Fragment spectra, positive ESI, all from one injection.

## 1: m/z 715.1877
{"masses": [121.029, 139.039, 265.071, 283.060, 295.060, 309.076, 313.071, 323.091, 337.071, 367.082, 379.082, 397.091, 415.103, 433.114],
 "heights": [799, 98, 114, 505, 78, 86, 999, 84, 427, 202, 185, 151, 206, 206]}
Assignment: Ion C34H35O17+, likely [M+H]+ of C34H34O17; structure open. Likely class: Flavonoids. Elutes at 2.5 min.
Fragment ions: 433.114 C21H21O10+; 415.103 C21H19O9+; 397.091 C21H17O8+; 379.082 C21H15O7+; 367.082 C20H15O7+; 337.071 C19H13O6+; 323.091 C19H15O5+; 313.071 C17H13O6+; 309.076 C18H13O5+; 295.060 C17H11O5+; 283.060 C16H11O5+; 265.071 C13H13O6+; 139.039 C7H7O3+; 121.029 C7H5O2+
Possible structures for C34H34O17 [M+H]+ (probability): O=C(OCC1OC(OC2C(c3c(O)cc4oc(-c5ccc(O)cc5)cc(=O)c4c3O)OC(CO)C(O)C2O)C(O)C(O)C1O)c1ccc(O)cc1 (in silico), p=0.15; O=C(OCC1OC(Oc2cc3oc(-c4ccc(O)cc4)cc(=O)c3c(O)c2C2OC(CO)C(O)C(O)C2O)C(O)C(O)C1O)c1ccc(O)cc1 (in silico), p=0.06; other, p=0.79

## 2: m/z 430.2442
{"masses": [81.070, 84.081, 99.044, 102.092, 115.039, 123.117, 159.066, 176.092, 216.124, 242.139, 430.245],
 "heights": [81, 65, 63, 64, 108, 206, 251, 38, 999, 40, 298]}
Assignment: Ion formula C21H36NO8+; adduct and structure open. Likely class: Carboxylic acids and derivatives. Elutes at 2.6 min.
Fragment ions: 430.245 C21H36NO8+ (precursor); 242.139 C12H20NO4+; 216.124 C10H18NO4+; 159.066 C7H11O4+; 123.117 C9H15+; 115.039 C5H7O3+; 102.092 C5H12NO+; 99.044 C5H7O2+; 84.081 C5H10N+; 81.070 C6H9+

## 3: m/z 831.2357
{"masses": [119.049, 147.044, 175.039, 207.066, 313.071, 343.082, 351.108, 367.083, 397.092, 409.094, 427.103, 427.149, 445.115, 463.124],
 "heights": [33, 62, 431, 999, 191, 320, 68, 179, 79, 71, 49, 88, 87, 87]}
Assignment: Ion C39H43O20+, likely [M+H]+ of C39H42O20; structure open. Likely class: Flavonoids. Elutes at 2.6 min.
Fragment ions: 463.124 C22H23O11+; 445.115 C22H21O10+; 427.149 C34H19+; 427.103 C22H19O9+; 409.094 C22H17O8+; 397.092 C21H17O8+; 367.083 C20H15O7+; 351.108 C17H19O8+; 343.082 C18H15O7+; 313.071 C17H13O6+; 207.066 C11H11O4+; 175.039 C10H7O3+; 147.044 C9H7O2+
Possible structures for C39H42O20 [M+H]+ (probability): 7-O-(6-sinapoylglucosyl)isoscoparin, COc1cc(-c2cc(=O)c3c(O)c(C4OC(CO)C(O)C(O)C4O)c(OC4OC(COC(=O)C=Cc5cc(OC)c(O)c(OC)c5)C(O)C(O)C4O)cc3o2)ccc1O, p=0.22; COc1cc(-c2cc(=O)c3c(O)c(C4OC(CO)C(O)C(O)C4OC4OC(COC(=O)C=Cc5cc(OC)c(O)c(OC)c5)C(O)C(O)C4O)c(O)cc3o2)ccc1O (in silico), p=0.12; other, p=0.66

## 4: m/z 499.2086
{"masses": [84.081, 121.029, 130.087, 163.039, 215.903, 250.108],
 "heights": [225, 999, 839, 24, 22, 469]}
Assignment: Ion formula C26H31N2O8+; adduct and structure open. Elutes at 2.6 min.
Fragment ions: 250.108 C13H16NO4+; 130.087 C6H12NO2+; 121.029 C7H5O2+; 84.081 C5H10N+
Possible structures for C13H15NO4 [2M+H]+ (probability): 1-(4-hydroxybenzoyl)piperidine-2-carboxylic acid, O=C(O)C1CCCCN1C(=O)c1ccc(O)cc1, p=0.23; 1-[(4-hydroxybenzoyl)amino]cyclopentane-1-carboxylic acid, O=C(NC1(C(=O)O)CCCC1)c1ccc(O)cc1, p=0.08; 1-(4-hydroxybenzoyl)-2-methylpyrrolidine-2-carboxylic acid, CC1(C(=O)O)CCCN1C(=O)c1ccc(O)cc1, p=0.03; other, p=0.66

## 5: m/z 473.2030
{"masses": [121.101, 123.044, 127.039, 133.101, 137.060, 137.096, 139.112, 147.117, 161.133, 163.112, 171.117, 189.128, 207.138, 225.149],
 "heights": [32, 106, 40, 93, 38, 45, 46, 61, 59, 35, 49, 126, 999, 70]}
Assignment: Ion formula C22H33O11+; adduct and structure open. Elutes at 2.6 min.
Fragment ions: 225.149 C13H21O3+; 207.138 C13H19O2+; 189.128 C13H17O+; 171.117 C13H15+; 161.133 C12H17+; 147.117 C11H15+; 139.112 C9H15O+; 137.096 C9H13O+; 133.101 C10H13+; 123.044 C7H7O2+

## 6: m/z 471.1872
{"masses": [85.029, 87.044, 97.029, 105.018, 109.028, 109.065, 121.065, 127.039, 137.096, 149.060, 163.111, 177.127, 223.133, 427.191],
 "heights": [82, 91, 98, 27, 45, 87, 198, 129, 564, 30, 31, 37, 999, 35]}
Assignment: Ion formula probably C22H31O11+. Elutes at 2.6 min.
Fragment ions: 223.133 C13H19O3+; 137.096 C9H13O+; 127.039 C6H7O3+; 121.065 C8H9O+; 109.065 C7H9O+; 109.028 C6H5O2+; 97.029 C5H5O2+; 87.044 C4H7O2+; 85.029 C4H5O2+

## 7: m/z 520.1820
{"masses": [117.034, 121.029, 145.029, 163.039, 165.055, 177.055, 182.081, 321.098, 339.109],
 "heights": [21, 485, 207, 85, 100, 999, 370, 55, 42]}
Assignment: Ion formula C25H30NO11+; adduct and structure open. Likely class: Cinnamic acids and derivatives. Elutes at 2.6 min.
Fragment ions: 321.098 C16H17O7+; 182.081 C9H12NO3+; 177.055 C10H9O3+; 165.055 C9H9O3+; 163.039 C9H7O3+; 145.029 C9H5O2+; 121.029 C7H5O2+

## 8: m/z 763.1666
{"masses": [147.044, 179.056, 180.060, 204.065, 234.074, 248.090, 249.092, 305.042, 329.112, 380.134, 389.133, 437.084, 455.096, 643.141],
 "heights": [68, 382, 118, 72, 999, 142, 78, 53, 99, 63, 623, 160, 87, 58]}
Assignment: No confident match or formula. Elutes at 2.7 min.

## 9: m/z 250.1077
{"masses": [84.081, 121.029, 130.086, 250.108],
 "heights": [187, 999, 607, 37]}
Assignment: Ion C13H16NO4+, likely [M+H]+ of C13H15NO4; structure open. Elutes at 2.5 min.
Fragment ions: 250.108 C13H16NO4+ (precursor); 130.086 C6H12NO2+; 121.029 C7H5O2+; 84.081 C5H10N+
Possible structures for C13H15NO4 [M+H]+ (probability): 1-(4-hydroxybenzoyl)piperidine-2-carboxylic acid, O=C(O)C1CCCCN1C(=O)c1ccc(O)cc1, p=0.12; 1-(4-hydroxybenzoyl)-2-methylpyrrolidine-2-carboxylic acid, CC1(C(=O)O)CCCN1C(=O)c1ccc(O)cc1, p=0.05; other, p=0.83

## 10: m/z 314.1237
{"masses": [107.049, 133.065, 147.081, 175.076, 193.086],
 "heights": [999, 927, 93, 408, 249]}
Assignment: Ion formula C14H20NO7+; adduct and structure open. Elutes at 2.6 min.
Fragment ions: 193.086 C11H13O3+; 175.076 C11H11O2+; 147.081 C10H11O+; 133.065 C9H9O+; 107.049 C7H7O+

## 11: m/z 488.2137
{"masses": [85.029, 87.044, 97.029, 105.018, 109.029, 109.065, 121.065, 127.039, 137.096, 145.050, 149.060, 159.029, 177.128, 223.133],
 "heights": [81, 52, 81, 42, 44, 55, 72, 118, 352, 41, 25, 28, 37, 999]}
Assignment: Ion C22H34NO11+, likely [M+NH4]+ of C22H30O11; structure open. Elutes at 2.6 min.
Fragment ions: 223.133 C13H19O3+; 145.050 C6H9O4+; 137.096 C9H13O+; 127.039 C6H7O3+; 121.065 C8H9O+; 109.065 C7H9O+; 109.029 C6H5O2+; 105.018 C3H5O4+; 97.029 C5H5O2+; 87.044 C4H7O2+; 85.029 C4H5O2+

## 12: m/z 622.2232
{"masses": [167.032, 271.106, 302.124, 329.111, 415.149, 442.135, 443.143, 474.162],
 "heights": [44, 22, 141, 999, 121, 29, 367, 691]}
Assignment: No annotation. Elutes at 2.6 min.

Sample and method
Sample origin: Cucumis melo (melon)
Acquired on: Q Exactive
Material: leaves
Treatment: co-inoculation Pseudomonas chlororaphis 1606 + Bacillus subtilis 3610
Time: 5 days
Title: bacterized leaves
